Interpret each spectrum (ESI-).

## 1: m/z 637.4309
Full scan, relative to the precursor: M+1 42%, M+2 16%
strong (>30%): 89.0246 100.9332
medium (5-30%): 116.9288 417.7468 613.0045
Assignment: No annotation. tR 439 s. Collision energy 30.

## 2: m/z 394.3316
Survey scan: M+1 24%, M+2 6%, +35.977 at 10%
strong (>30%): 130.0871 [C6H12NO2-] 394.3315 [precursor]
medium (5-30%): 350.3419 [C23H44NO- (loss of CO2)]
Assignment: Ion C24H44NO3-, likely [M-H]- of C24H45NO3; structure open. Class: Carboxylic acids and derivatives. tR 438 s. Collision energy 30.

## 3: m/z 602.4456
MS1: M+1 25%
strong (>30%): 350.2359 [C17H36NO4S-]
medium (5-30%): 336.2205 [C16H34NO4S-]
weak (<5%): 66.9397 351.2399 364.2516 [C18H38NO4S-] 466.3068
Assignment: Ion C33H64NO6S-, likely [M-H]- of C33H65NO6S; structure open. Class: Fatty Acyls. tR 438 s. Collision energy 30.

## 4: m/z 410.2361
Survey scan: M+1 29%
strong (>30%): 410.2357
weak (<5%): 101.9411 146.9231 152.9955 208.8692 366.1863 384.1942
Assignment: Not annotated. tR 445 s. Collision energy 30.

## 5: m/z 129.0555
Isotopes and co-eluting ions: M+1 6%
strong (>30%): 44.9982 [CHO2- (loss of C5H8O)] 85.0294 [C4H5O2- (loss of C2H4O)] 85.9464 101.0238 [C4H5O3- (loss of C2H4)] 129.0554 [precursor]
medium (5-30%): 41.9985 57.0344 [C3H5O- (loss of C3H4O2)] 61.9883 88.0404 101.9413
Assignment: Ion formula C6H9O3-; adduct and structure open. tR 463 s. Collision energy 30.

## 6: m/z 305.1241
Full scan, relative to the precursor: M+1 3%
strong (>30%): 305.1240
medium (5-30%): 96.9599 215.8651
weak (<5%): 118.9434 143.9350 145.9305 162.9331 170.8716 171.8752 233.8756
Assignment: No confident match or formula. tR 455 s. Collision energy 30.

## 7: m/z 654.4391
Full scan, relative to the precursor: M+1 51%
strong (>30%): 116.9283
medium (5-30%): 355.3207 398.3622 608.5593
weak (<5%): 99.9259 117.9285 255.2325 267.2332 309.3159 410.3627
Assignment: Not annotated. tR 437 s. Collision energy 30.

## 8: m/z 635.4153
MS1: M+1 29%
strong (>30%): 71.0139 [C3H3O2-] 89.0242 [C3H5O3-] 101.0244 [C4H5O3-] 119.0348 [C4H7O4-]
medium (5-30%): 100.9334 112.9850 113.0244 [C5H5O3-] 116.9283 179.0557 [C6H11O6-] 404.9362
Assignment: Tentative composition C36H59O9-. tR 437 s. Collision energy 30.

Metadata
Sample origin: Mus musculus
Instrument: Thermo Orbitrap Exploris 120
Preparation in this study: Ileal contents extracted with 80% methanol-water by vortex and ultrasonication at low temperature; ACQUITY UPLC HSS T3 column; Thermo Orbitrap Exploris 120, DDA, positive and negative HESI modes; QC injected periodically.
Sample: time: 8 weeks; dose: 0 mg/kg; treatment: saline control (gavage); strain: C57BL/6J; extract: 80% methanol-water; material: ileal contents
Data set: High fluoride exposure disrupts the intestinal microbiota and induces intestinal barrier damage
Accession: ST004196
